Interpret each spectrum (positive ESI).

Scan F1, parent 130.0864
VS, over 50%: 84.0810 [C5H10N+ (loss of CH2O2)] / 112.0758 [C6H10NO+ (loss of H2O)] / 130.0864 [precursor]. S, 15 to 50%: 55.0548 [C4H7+ (loss of C2H5NO2)] / 57.0341 [C3H5O+ (loss of C3H7NO)] / 67.0547 [C5H7+ (loss of CH5NO2)] / 83.0494 [C5H7O+ (loss of CH5NO)] / 84.0446 [C4H6NO+ (loss of C2H6O)] / 84.9599 / 85.0650 [C5H9O+ (loss of CH3NO)] / 102.0915 [C5H12NO+ (loss of CO)] / 111.0441 / 112.1122. M, 4 to 15%: 56.0500 [C3H6N+ (loss of C3H6O2)] / 57.0704 [C4H9+ (loss of C2H3NO2)] / 58.0657 [C3H8N+ (loss of C3H4O2)] / 60.0448 [C2H6NO+ (loss of C4H6O)] / 69.0339 [C4H5O+ (loss of C2H7NO)] / 69.0703 [C5H9+ (loss of CH3NO2)] / 71.0495 [C4H7O+ (loss of C2H5NO)] / 74.0968 [C4H12N+ (loss of C2O2)] / 85.0286 [C4H5O2+ (loss of C2H7N)] / 86.0602 [C4H8NO+ (loss of C2H4O)] / 87.0042 / 87.0442 [C4H7O2+ (loss of C2H5N)] / 88.0758 [C4H10NO+ (loss of C2H2O)] / 88.9527 / 97.0077 / 101.0598 [C5H9O2+ (loss of CH3N)] / 101.1076 / 102.0219 / 102.0550 [C4H8NO2+ (loss of C2H4)] / 107.0009 / 113.0598 [C6H9O2+ (loss of NH3)] / 113.0791 / 113.9639.
Call: Ion C6H12NO2+, likely [M+H]+ of C6H11NO2; structure open. Estimated probability 0.83. tR 1.5 min.

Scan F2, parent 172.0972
VS, over 50%: 84.9599 / 126.0551 [C6H8NO2+ (loss of C2H6O)] / 172.0968 [precursor]. S, 15 to 50%: 55.0548 [C4H7+] / 67.0547 [C5H7+] / 81.0338 [C5H5O+ (loss of C3H9NO2)] / 81.0702 [C6H9+ (loss of C2H5NO3)] / 83.0493 [C5H7O+ (loss of C3H7NO2)] / 95.0493 [C6H7O+ (loss of C2H7NO2)] / 98.0601 [C5H8NO+ (loss of C3H6O2)] / 99.0442 [C5H7O2+ (loss of C3H7NO)] / 109.1012 / 111.0442 [C6H7O2+ (loss of C2H7NO)] / 111.0807 [C7H11O+ (loss of CH3NO2)] / 126.0915 [C7H12NO+ (loss of CH2O2)] / 127.0391 [C6H7O3+ (loss of C2H7N)] / 130.9665 / 138.0550 [C7H8NO2+ (loss of CH6O)] / 144.0657 [C6H10NO3+ (loss of C2H4)] / 144.1021 [C7H14NO2+ (loss of CO)] / 148.9772 / 154.0863 [C8H12NO2+ (loss of H2O)] / 154.1228. M, 4 to 15%: 69.0339 [C4H5O+] / 69.0703 [C5H9+] / 80.0498 [C5H6N+ (loss of C3H8O3)] / 85.0650 [C5H9O+ (loss of C3H5NO2)] / 93.0700 [C7H9+ (loss of CH5NO3)] / 95.0857 [C7H11+ (loss of CH3NO3)] / 97.0650 [C6H9O+ (loss of C2H5NO2)] / 102.9705 / 108.0445 [C6H6NO+ (loss of C2H8O2)] / 109.0651 [C7H9O+ (loss of CH5NO2)] / 110.0602 [C6H8NO+ (loss of C2H6O2)] / 128.0706 [C6H10NO2+ (loss of C2H4O)] / 137.0598 [C8H9O2+ (loss of H2O + NH3)].
Call: Composition C8H14NO3+; not identified further. Estimated probability 1.00. tR 1.5 min.

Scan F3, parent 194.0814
VS, over 50%: 135.0442 [C8H7O2+ (loss of C2H5NO)] / 194.0814 [precursor]. S, 15 to 50%: 58.0657 [C3H8N+] / 59.0497 [C3H7O+] / 80.0497 [C5H6N+] / 81.0337 [C5H5O+] / 89.0599 [C4H9O2+] / 98.0602 [C5H8NO+ (loss of C5H4O2)] / 126.0551 [C6H8NO2+ (loss of C4H4O)] / 134.0603 [C8H8NO+ (loss of C2H4O2)] / 148.0759 [C9H10NO+ (loss of CH2O2)] / 150.0915 [C9H12NO+ (loss of CO2)] / 152.0706 [C8H10NO2+ (loss of C2H2O)] / 166.0864 [C9H12NO2+ (loss of CO)] / 176.0708 [C10H10NO2+ (loss of H2O)]. M, 4 to 15%: 83.0494 [C5H7O+] / 93.0700 [C7H9+] / 95.0493 [C6H7O+ (loss of C4H5NO2)] / 99.0441 [C5H7O2+ (loss of C5H5NO)] / 105.0699 [C8H9+ (loss of C2H3NO3)] / 106.0654 [C7H8N+ (loss of C3H4O3)] / 108.0445 [C6H6NO+ (loss of C4H6O2)] / 110.0602 [C6H8NO+ (loss of C4H4O2)] / 121.0285 [C7H5O2+ (loss of C3H7NO)] / 121.0650 [C8H9O+ (loss of C2H3NO2)] / 127.0392 [C6H7O3+ (loss of C4H5N)] / 135.0805 [C9H11O+ (loss of CHNO2)] / 149.0599 [C9H9O2+ (loss of CH3NO)] / 149.0709 / 149.0962 / 164.0707 [C9H10NO2+ (loss of CH2O)] / 176.1073 / 177.0548 [C10H9O3+ (loss of NH3)] / 177.1023 / 178.0500 [C9H8NO3+ (loss of CH4)] / 178.0865.
Call: Composition C10H12NO3+; not identified further. Estimated probability 0.99. tR 1.5 min.

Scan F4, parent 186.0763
VS, over 50%: 126.0551 [C6H8NO2+ (loss of C2H4O2)] / 163.9404. S, 15 to 50%: 55.9349 / 60.0449 [C2H6NO+] / 81.0701 [C6H9+] / 84.0446 [C4H6NO+] / 84.9599 / 90.9478 / 95.0856 [C7H11+ (loss of CHNO4)] / 98.0602 [C5H8NO+ (loss of C3H4O3)] / 105.9349 / 109.0285 [C6H5O2+ (loss of C2H7NO2)] / 109.0649 [C7H9O+ (loss of CH3NO3)] / 111.0443 [C6H7O2+ (loss of C2H5NO2)] / 116.9520 / 119.9754 / 123.0804 / 123.9456 / 127.0391 [C6H7O3+ (loss of C2H5NO)] / 128.9509 / 135.9455 / 144.0657 [C6H10NO3+ (loss of C2H2O)] / 149.0712 / 167.0817 / 168.0657 [C8H10NO3+ (loss of H2O)] / 181.9511 / 186.0757 [precursor]. M, 4 to 15%: 80.0498 [C5H6N+] / 81.0337 [C5H5O+] / 85.0650 [C5H9O+] / 97.0286 [C5H5O2+ (loss of C3H7NO2)] / 111.0805 [C7H11O+ (loss of CHNO3)] / 123.1168 / 124.0394 [C6H6NO2+ (loss of C2H6O2)] / 146.9613 / 168.1021.
Call: Composition C8H12NO4+; not identified further. Estimated probability 0.94. tR 1.6 min.

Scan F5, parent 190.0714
VS, over 50%: 81.0337 [C5H5O+] / 116.0707 [C5H10NO2+ (loss of C2H2O3)] / 162.0762 [C6H12NO4+ (loss of CO)]. S, 15 to 50%: 81.0701 [C6H9+] / 84.9599 / 94.0653 [C6H8N+ (loss of CH4O5)] / 98.0601 [C5H8NO+ (loss of C2H4O4)] / 99.0440 [C5H7O2+ (loss of C2H5NO3)] / 108.0445 [C6H6NO+ (loss of CH6O4)] / 111.0442 [C6H7O2+ (loss of CH5NO3)] / 137.1327 / 162.0916 / 173.0712. M, 4 to 15%: 55.0183 [C3H3O+] / 71.0495 [C4H7O+] / 82.0654 [C5H8N+] / 83.0492 [C5H7O+] / 84.0446 [C4H6NO+] / 95.0857 / 96.0445 [C5H6NO+ (loss of C2H6O4)] / 101.0599 [C5H9O2+ (loss of C2H3NO3)] / 109.0286 [C6H5O2+ (loss of CH7NO3)] / 109.1012 / 122.0602 / 126.0550 [C6H8NO2+ (loss of CH2O2 + H2O)] / 127.0757 / 134.0814 [C5H12NO3+ (loss of C2O2)] / 144.0658 [C6H10NO3+ (loss of CH2O2)] / 145.1011 / 146.0602 / 148.0758 / 163.0802 / 164.0709 / 172.0605 [C7H10NO4+ (loss of H2O)] / 172.0760 / 174.0553.
Call: Composition C7H12NO5+; not identified further. Estimated probability 0.99. tR 1.6 min.

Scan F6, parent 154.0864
VS, over 50%: 108.0445 [C6H6NO+ (loss of C2H6O)] / 126.0551 [C6H8NO2+ (loss of C2H4)]. S, 15 to 50%: 80.0497 [C5H6N+ (loss of C3H6O2)] / 81.0337 [C5H5O+ (loss of C3H7NO)] / 81.0701 [C6H9+ (loss of C2H3NO2)] / 108.0808 [C7H10N+ (loss of CH2O2)] / 109.0285 [C6H5O2+ (loss of C2H7N)] / 125.0710 / 136.0759 [C8H10NO+ (loss of H2O)] / 154.0865 [precursor]. M, 4 to 15%: 58.0657 [C3H8N+ (loss of C5H4O2)] / 67.0547 [C5H7+ (loss of C3H5NO2)] / 68.0499 [C4H6N+ (loss of C4H6O2)] / 82.0654 [C5H8N+ (loss of C3H4O2)] / 83.0493 [C5H7O+ (loss of C3H5NO)] / 95.0493 [C6H7O+ (loss of C2H5NO)] / 95.0856 [C7H11+ (loss of CHNO2)] / 96.0809 [C6H10N+ (loss of C2H2O2)] / 98.0600 [C5H8NO+ (loss of C3H4O)] / 107.0604 / 109.0479 / 109.0650 [C7H9O+ (loss of CH3NO)] / 109.1013 / 110.0602 [C6H8NO+ (loss of C2H4O)] / 111.0442 [C6H7O2+ (loss of C2H5N)] / 112.0393 [C5H6NO2+ (loss of C3H6)] / 112.0758 [C6H10NO+ (loss of C2H2O)] / 126.0914 [C7H12NO+ (loss of CO)] / 127.0584 / 127.1232 / 128.0708 [C6H10NO2+ (loss of C2H2)] / 135.0554 / 136.0397 / 137.0600 [C8H9O2+ (loss of NH3)] / 137.0712 / 137.1326.
Call: Composition C8H12NO2+; not identified further. Estimated probability 0.99. tR 1.7 min.

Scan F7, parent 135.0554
VS, over 50%: 135.0554 [precursor]. S, 15 to 50%: 107.0605 [C6H7N2+ (loss of CO)]. M, 4 to 15%: 59.0497 / 80.0497 [C5H6N+ (loss of C2HNO)] / 91.0544. W, up to 4%: 55.9350 / 71.0495 / 73.0287 / 73.0651 / 79.0544 [C6H7+ (loss of CN2O)] / 81.0701 / 90.9480 / 93.0701 / 94.0654 / 97.0077 / 99.0442 / 106.0526 / 106.0653 / 107.0856 / 108.0445 [C6H6NO+ (loss of HCN)] / 108.0636 / 108.0809 / 109.0651 / 109.0762 / 118.0650 / 125.0032.
Call: Composition C7H7N2O+; not identified further. Estimated probability 1.00. tR 1.7 min.

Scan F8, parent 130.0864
VS, over 50%: 84.0810 [C5H10N+ (loss of CH2O2)] / 112.0758 [C6H10NO+ (loss of H2O)] / 130.0864 [precursor]. S, 15 to 50%: 57.0340 [C3H5O+ (loss of C3H7NO)] / 67.0547 [C5H7+ (loss of CH5NO2)] / 83.0494 [C5H7O+ (loss of CH5NO)] / 84.0446 [C4H6NO+ (loss of C2H6O)] / 84.9599 / 85.0650 [C5H9O+ (loss of CH3NO)] / 88.0758 [C4H10NO+ (loss of C2H2O)] / 102.0915 [C5H12NO+ (loss of CO)] / 111.0442 / 112.1122. M, 4 to 15%: 55.0548 [C4H7+ (loss of C2H5NO2)] / 56.0500 [C3H6N+ (loss of C3H6O2)] / 57.0704 [C4H9+ (loss of C2H3NO2)] / 58.0656 [C3H8N+ (loss of C3H4O2)] / 60.0449 [C2H6NO+ (loss of C4H6O)] / 69.0703 [C5H9+ (loss of CH3NO2)] / 71.0494 [C4H7O+ (loss of C2H5NO)] / 74.0604 [C3H8NO+ (loss of C3H4O)] / 83.0858 / 85.0286 [C4H5O2+ (loss of C2H7N)] / 85.0843 / 86.0602 [C4H8NO+ (loss of C2H4O)] / 87.0442 [C4H7O2+ (loss of C2H5N)] / 88.1122 / 88.9527 / 97.0077 / 101.0599 [C5H9O2+ (loss of CH3N)] / 101.1075 / 102.0219 / 102.0550 [C4H8NO2+ (loss of C2H4)] / 107.9507 / 113.0599 [C6H9O2+ (loss of NH3)] / 113.9639.
Call: Ion C6H12NO2+, likely [M+H]+ of C6H11NO2; structure open. Estimated probability 0.83. tR 1.7 min.

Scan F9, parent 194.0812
VS, over 50%: 98.0602 [C5H8NO+ (loss of C5H4O2)] / 135.0441 [C8H7O2+ (loss of C2H5NO)] / 194.0814 [precursor]. S, 15 to 50%: 58.0657 [C3H8N+] / 59.0496 [C3H7O+] / 80.0497 [C5H6N+] / 81.0338 [C5H5O+] / 86.0602 [C4H8NO+] / 89.0599 [C4H9O2+] / 111.0442 [C6H7O2+ (loss of C4H5NO)] / 126.0548 [C6H8NO2+ (loss of C4H4O)] / 127.0391 [C6H7O3+ (loss of C4H5N)] / 148.0757 [C9H10NO+ (loss of CH2O2)] / 149.0598 [C9H9O2+ (loss of CH3NO)] / 149.0961 / 150.0918 [C9H12NO+ (loss of CO2)] / 152.0709 [C8H10NO2+ (loss of C2H2O)] / 166.0862 [C9H12NO2+ (loss of CO)] / 176.0705 [C10H10NO2+ (loss of H2O)] / 176.1071 / 177.0911 / 178.0864. M, 4 to 15%: 69.0338 [C4H5O+] / 93.0700 [C7H9+] / 94.0652 [C6H8N+] / 106.0651 [C7H8N+ (loss of C3H4O3)] / 112.0757 [C6H10NO+ (loss of C4H2O2)] / 120.0809 [C8H10N+ (loss of C2H2O3)] / 121.0286 [C7H5O2+ (loss of C3H7NO)] / 122.0603 [C7H8NO+ (loss of C3H4O2)] / 134.0602 [C8H8NO+ (loss of C2H4O2)] / 135.0804 [C9H11O+ (loss of CHNO2)] / 136.0760 [C8H10NO+ (loss of C2H2O2)] / 137.0598 [C8H9O2+ (loss of C2H3NO)] / 148.0394 [C8H6NO2+ (loss of C2H6O)] / 177.0659.
Call: Composition C10H12NO3+; not identified further. Estimated probability 0.99. tR 1.7 min.

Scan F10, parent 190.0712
VS, over 50%: 116.0706 [C5H10NO2+ (loss of C2H2O3)] / 162.0762 [C6H12NO4+ (loss of CO)]. S, 15 to 50%: 81.0337 [C5H5O+] / 81.0700 [C6H9+] / 84.9599 / 94.0652 [C6H8N+ (loss of CH4O5)] / 98.0602 [C5H8NO+ (loss of C2H4O4)] / 99.0441 [C5H7O2+ (loss of C2H5NO3)] / 108.0444 [C6H6NO+ (loss of CH6O4)] / 137.1326 / 144.0656 [C6H10NO3+ (loss of CH2O2)] / 162.0915. M, 4 to 15%: 69.0339 [C4H5O+] / 82.0652 [C5H8N+] / 83.0492 [C5H7O+] / 84.0445 [C4H6NO+] / 85.0286 [C4H5O2+] / 96.0445 [C5H6NO+ (loss of C2H6O4)] / 97.0285 [C5H5O2+ (loss of C2H7NO3)] / 109.0285 [C6H5O2+ (loss of CH7NO3)] / 109.1012 / 111.0441 [C6H7O2+ (loss of CH5NO3)] / 117.0546 [C5H9O3+ (loss of C2H3NO2)] / 120.0809 / 122.0601 / 125.9864 / 126.0549 [C6H8NO2+ (loss of CH2O2 + H2O)] / 127.0392 [C6H7O3+ (loss of CH5NO2)] / 128.0192 / 146.0604 / 162.0548 / 163.0798 / 163.0867 / 172.0756 / 173.0711 / 190.0711 [precursor].
Call: Composition C7H12NO5+; not identified further. Estimated probability 0.99. tR 1.8 min.

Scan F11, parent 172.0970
VS, over 50%: 84.9599 / 126.0552 [C6H8NO2+ (loss of C2H6O)] / 172.0970 [precursor]. S, 15 to 50%: 67.0547 [C5H7+] / 69.0703 [C5H9+] / 81.0702 [C6H9+ (loss of C2H5NO3)] / 83.0493 [C5H7O+ (loss of C3H7NO2)] / 95.0494 [C6H7O+ (loss of C2H7NO2)] / 97.0649 [C6H9O+ (loss of C2H5NO2)] / 98.0602 [C5H8NO+ (loss of C3H6O2)] / 99.0441 [C5H7O2+ (loss of C3H7NO)] / 102.9703 / 109.0649 [C7H9O+ (loss of CH5NO2)] / 109.1013 / 111.0442 [C6H7O2+ (loss of C2H7NO)] / 113.0598 [C6H9O2+ (loss of C2H5NO)] / 126.0913 [C7H12NO+ (loss of CH2O2)] / 127.0391 [C6H7O3+ (loss of C2H7N)] / 127.0755 [C7H11O2+ (loss of CH3NO)] / 128.0706 [C6H10NO2+ (loss of C2H4O)] / 128.1071 [C7H14NO+ (loss of CO2)] / 130.0865 [C6H12NO2+ (loss of C2H2O)] / 130.9665 / 138.0551 [C7H8NO2+ (loss of CH6O)] / 144.0656 [C6H10NO3+ (loss of C2H4)] / 144.1021 [C7H14NO2+ (loss of CO)] / 148.9773 / 150.0143 / 154.0864 [C8H12NO2+ (loss of H2O)] / 154.1228 / 155.0705 [C8H11O3+ (loss of NH3)]. M, 4 to 15%: 81.0338 [C5H5O+ (loss of C3H9NO2)] / 82.0653 [C5H8N+ (loss of C3H6O3)] / 85.0286 [C4H5O2+ (loss of C4H9NO)] / 85.0649 [C5H9O+ (loss of C3H5NO2)] / 149.9610.
Call: Composition C8H14NO3+; not identified further. Estimated probability 1.00. tR 1.8 min.

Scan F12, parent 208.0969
VS, over 50%: 208.0969 [precursor]. S, 15 to 50%: 81.0337 [C5H5O+] / 84.9599 / 94.0651 [C6H8N+] / 110.0602 [C6H8NO+ (loss of C5H6O2)] / 143.9969 / 149.0599 [C9H9O2+ (loss of C2H5NO)] / 162.0918 [C10H12NO+ (loss of CH2O2)] / 180.1023 [C10H14NO2+ (loss of CO)] / 190.0861 [C11H12NO2+ (loss of H2O)] / 191.0702 [C11H11O3+ (loss of NH3)] / 191.0815 / 192.1021. M, 4 to 15%: 69.0338 [C4H5O+] / 80.0498 [C5H6N+] / 83.0493 [C5H7O+] / 98.0602 [C5H8NO+] / 99.0441 [C5H7O2+] / 108.0444 [C6H6NO+] / 109.0285 [C6H5O2+ (loss of C5H9NO)] / 112.0755 [C6H10NO+ (loss of C5H4O2)] / 122.0600 [C7H8NO+ (loss of C4H6O2)] / 125.9864 / 126.0549 [C6H8NO2+ (loss of C5H6O)] / 134.0965 [C9H12N+ (loss of C2H2O3)] / 136.0756 [C8H10NO+ (loss of C3H4O2)] / 137.0597 [C8H9O2+ (loss of C3H5NO)] / 148.0760 [C9H10NO+ (loss of C2H4O2)] / 149.0715 / 149.0965 [C10H13O+ (loss of CHNO2)] / 150.0915 [C9H12NO+ (loss of C2H2O2)] / 163.0869 / 164.0709 [C9H10NO2+ (loss of C2H4O)] / 164.1072 [C10H14NO+ (loss of CO2)] / 166.0865 [C9H12NO2+ (loss of C2H2O)] / 192.0658 [C10H10NO3+ (loss of CH4)].
Call: Composition C11H14NO3+; not identified further. Estimated probability 0.97. tR 1.8 min.

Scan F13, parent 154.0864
VS, over 50%: 108.0445 [C6H6NO+ (loss of C2H6O)] / 126.0550 [C6H8NO2+ (loss of C2H4)]. S, 15 to 50%: 80.0497 [C5H6N+ (loss of C3H6O2)] / 81.0337 [C5H5O+ (loss of C3H7NO)] / 81.0701 [C6H9+ (loss of C2H3NO2)] / 108.0809 [C7H10N+ (loss of CH2O2)] / 125.0711 / 136.0758 [C8H10NO+ (loss of H2O)] / 154.0863 [precursor]. M, 4 to 15%: 58.0657 [C3H8N+ (loss of C5H4O2)] / 59.0734 / 67.0547 [C5H7+ (loss of C3H5NO2)] / 68.0498 [C4H6N+ (loss of C4H6O2)] / 82.0652 [C5H8N+ (loss of C3H4O2)] / 83.0493 [C5H7O+ (loss of C3H5NO)] / 93.0699 [C7H9+ (loss of CH3NO2)] / 94.0652 [C6H8N+ (loss of C2H4O2)] / 95.0492 [C6H7O+ (loss of C2H5NO)] / 95.0856 [C7H11+ (loss of CHNO2)] / 96.0809 [C6H10N+ (loss of C2H2O2)] / 98.0601 [C5H8NO+ (loss of C3H4O)] / 107.0604 / 109.0285 [C6H5O2+ (loss of C2H7N)] / 109.0479 / 109.0649 [C7H9O+ (loss of CH3NO)] / 109.1013 / 110.0601 [C6H8NO+ (loss of C2H4O)] / 111.0442 [C6H7O2+ (loss of C2H5N)] / 112.0758 [C6H10NO+ (loss of C2H2O)] / 114.0551 [C5H8NO2+ (loss of C3H4)] / 126.0916 [C7H12NO+ (loss of CO)] / 127.0583 / 127.1231 / 135.0553 / 137.0596 [C8H9O2+ (loss of NH3)] / 137.1325.
Call: Composition C8H12NO2+; not identified further. Estimated probability 0.99. Co-elutes with F11, which gives this ion as a fragment: possibly formed in the source. tR 1.8 min.

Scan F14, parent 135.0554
VS, over 50%: 135.0553 [precursor]. S, 15 to 50%: 107.0605 [C6H7N2+ (loss of CO)]. M, 4 to 15%: 59.0496 / 80.0497 [C5H6N+ (loss of C2HNO)]. W, up to 4%: 53.0390 / 55.9349 / 71.0494 / 73.0287 / 73.0652 / 81.0701 / 91.0543 / 94.0653 / 97.0076 / 106.0526 / 108.0639 / 108.0808 / 109.0762 / 118.0652.
Call: Composition C7H7N2O+; not identified further. Estimated probability 1.00. tR 1.8 min.

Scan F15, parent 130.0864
VS, over 50%: 84.0810 [C5H10N+ (loss of CH2O2)] / 102.0914 [C5H12NO+ (loss of CO)] / 112.0757 [C6H10NO+ (loss of H2O)] / 130.0863 [precursor]. S, 15 to 50%: 57.0340 [C3H5O+ (loss of C3H7NO)] / 67.0547 [C5H7+ (loss of CH5NO2)] / 83.0494 [C5H7O+ (loss of CH5NO)] / 84.0446 [C4H6NO+ (loss of C2H6O)] / 85.0650 [C5H9O+ (loss of CH3NO)] / 88.0758 [C4H10NO+ (loss of C2H2O)] / 112.1121. M, 4 to 15%: 55.0548 [C4H7+ (loss of C2H5NO2)] / 56.0500 [C3H6N+ (loss of C3H6O2)] / 57.0704 [C4H9+ (loss of C2H3NO2)] / 58.0656 [C3H8N+ (loss of C3H4O2)] / 60.0449 [C2H6NO+ (loss of C4H6O)] / 69.0703 [C5H9+ (loss of CH3NO2)] / 71.0495 [C4H7O+ (loss of C2H5NO)] / 72.9375 / 74.0967 [C4H12N+ (loss of C2O2)] / 84.9599 / 85.0285 [C4H5O2+ (loss of C2H7N)] / 86.0602 [C4H8NO+ (loss of C2H4O)] / 87.0042 / 87.0442 [C4H7O2+ (loss of C2H5N)] / 88.9527 / 95.0491 [C6H7O+ (loss of H2O + NH3)] / 97.0076 / 101.0598 [C5H9O2+ (loss of CH3N)] / 101.1074 / 102.0550 [C4H8NO2+ (loss of C2H4)] / 111.0441 / 113.0596 [C6H9O2+ (loss of NH3)] / 113.0790 / 113.9637 / 120.0237.
Call: Composition C6H12NO2+; not identified further. Estimated probability 0.98. tR 1.8 min.

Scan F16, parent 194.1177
VS, over 50%: 194.1177 [precursor]. S, 15 to 50%: 80.0497 [C5H6N+] / 89.0598 / 98.0601 [C5H8NO+ (loss of C6H8O)] / 135.0441 [C8H7O2+ (loss of C3H9N)] / 176.0709. M, 4 to 15%: 58.0656 [C3H8N+] / 59.0496 [C3H7O+] / 81.0337 [C5H5O+] / 86.0602 [C4H8NO+] / 108.0445 [C6H6NO+ (loss of C5H10O)] / 109.0289 [C6H5O2+ (loss of C5H11N)] / 121.0286 [C7H5O2+ (loss of C4H11N)] / 124.0758 [C7H10NO+ (loss of C4H6O)] / 126.0549 [C6H8NO2+ (loss of C5H8)] / 127.0391 / 133.0860 / 134.0601 [C8H8NO+ (loss of C3H8O)] / 135.0802 [C9H11O+ (loss of C2H5NO)] / 136.0757 [C8H10NO+ (loss of C3H6O)] / 141.9704 / 148.0758 [C9H10NO+ (loss of C2H6O)] / 149.0597 [C9H9O2+ (loss of C2H7N)] / 149.0709 / 149.0965 [C10H13O+ (loss of CH3NO)] / 150.0916 [C9H12NO+ (loss of C2H4O)] / 152.0705 [C8H10NO2+ (loss of C3H6)] / 166.0863 [C9H12NO2+ (loss of C2H4)] / 176.1072 [C11H14NO+ (loss of H2O)] / 177.0547 / 177.0740 / 177.0908 [C11H13O2+ (loss of NH3)] / 177.1022 / 177.1279 / 178.0504 / 178.0862 [C10H12NO2+ (loss of CH4)].
Call: Composition C11H16NO2+; not identified further. Estimated probability 0.99. tR 1.9 min.
Possible structures (probability): (3-carboxyphenyl)methyl-trimethylazanium, C[N+](C)(C)Cc1cccc(C(=O)O)c1 as [M]+ (0.21); (4-carboxyphenyl)methyl-trimethylazanium, C[N+](C)(C)Cc1ccc(C(=O)O)cc1 as [M]+ (0.15); 1,3-Benzodioxolylbutanamine, CCC(N)Cc1ccc2c(c1)OCO2 as [M+H]+ (0.08); C[N+](C)(C)Cc1ccc2c(c1)OCO2 as [M]+ (in silico) (0.03); none of these (0.53)

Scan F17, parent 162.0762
VS, over 50%: 61.0289 [C2H5O2+] / 69.0339 [C4H5O+ (loss of C2H7NO3)] / 84.9599 / 85.0286 [C4H5O2+ (loss of C2H7NO2)] / 89.0599 [C4H9O2+ (loss of C2H3NO2)] / 99.0442 [C5H7O2+ (loss of CH5NO2)] / 116.0707 [C5H10NO2+ (loss of CH2O2)] / 117.0547 [C5H9O3+ (loss of CH3NO)] / 162.0761 [precursor]. S, 15 to 50%: 55.0548 [C4H7+] / 57.0340 [C3H5O+] / 57.0704 [C4H9+] / 71.0495 [C4H7O+ (loss of C2H5NO3)] / 73.0288 [C3H5O2+ (loss of C3H7NO2)] / 74.0604 [C3H8NO+ (loss of C3H4O3)] / 83.0494 [C5H7O+ (loss of CH5NO3)] / 97.0286 [C5H5O2+ (loss of CH7NO2)] / 98.0601 [C5H8NO+ (loss of CH2O2 + H2O)] / 127.0391 [C6H7O3+ (loss of H2O + NH3)] / 134.0812 [C5H12NO3+ (loss of CO)] / 144.0657 [C6H10NO3+ (loss of H2O)] / 145.0760. M, 4 to 15%: 60.0449 [C2H6NO+] / 70.0655 [C4H8N+ (loss of C2H4O4)] / 75.0444 [C3H7O2+ (loss of C3H5NO2)] / 81.0336 [C5H5O+ (loss of CH7NO3)] / 87.0440 [C4H7O2+ (loss of C2H5NO2)] / 91.0391 [C3H7O3+ (loss of C3H5NO)] / 101.0233 [C4H5O3+ (loss of C2H7NO)] / 102.9702 / 107.0702 [C4H11O3+ (loss of C2HNO)] / 114.9564 / 116.9722 / 134.0600 / 135.0918 / 145.0500 [C6H9O4+ (loss of NH3)].
Call: Precursor ion composition C6H12NO4+; no structure assigned. tR 1.9 min.

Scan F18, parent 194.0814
VS, over 50%: 89.0598 [C4H9O2+] / 98.0601 [C5H8NO+ (loss of C5H4O2)] / 135.0441 [C8H7O2+ (loss of C2H5NO)] / 194.0813 [precursor]. S, 15 to 50%: 58.0657 [C3H8N+] / 59.0497 [C3H7O+] / 80.0497 [C5H6N+] / 81.0337 [C5H5O+] / 86.0602 [C4H8NO+] / 95.0492 [C6H7O+ (loss of C4H5NO2)] / 110.0600 [C6H8NO+ (loss of C4H4O2)] / 126.0550 [C6H8NO2+ (loss of C4H4O)] / 127.0389 [C6H7O3+ (loss of C4H5N)] / 134.0602 [C8H8NO+ (loss of C2H4O2)] / 148.0395 [C8H6NO2+ (loss of C2H6O)] / 148.0760 [C9H10NO+ (loss of CH2O2)] / 149.0599 [C9H9O2+ (loss of CH3NO)] / 149.0712 / 149.0964 / 150.0918 [C9H12NO+ (loss of CO2)] / 166.0862 [C9H12NO2+ (loss of CO)] / 170.9732 / 176.0706 [C10H10NO2+ (loss of H2O)] / 176.1070. M, 4 to 15%: 84.0809 / 99.0441 [C5H7O2+ (loss of C5H5NO)] / 108.0445 [C6H6NO+ (loss of C4H6O2)] / 121.0286 [C7H5O2+ (loss of C3H7NO)] / 124.0758 [C7H10NO+ (loss of C3H2O2)] / 133.0858 / 135.0804 [C9H11O+ (loss of CHNO2)] / 136.0757 [C8H10NO+ (loss of C2H2O2)] / 138.0668 [C8H10O2+•] / 177.0912 / 177.1026 / 178.0862.
Call: Composition C10H12NO3+; not identified further. Estimated probability 0.99. tR 1.9 min.

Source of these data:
Instrument: Q Exactive
Run type: blank
Method: no injection blank
MassIVE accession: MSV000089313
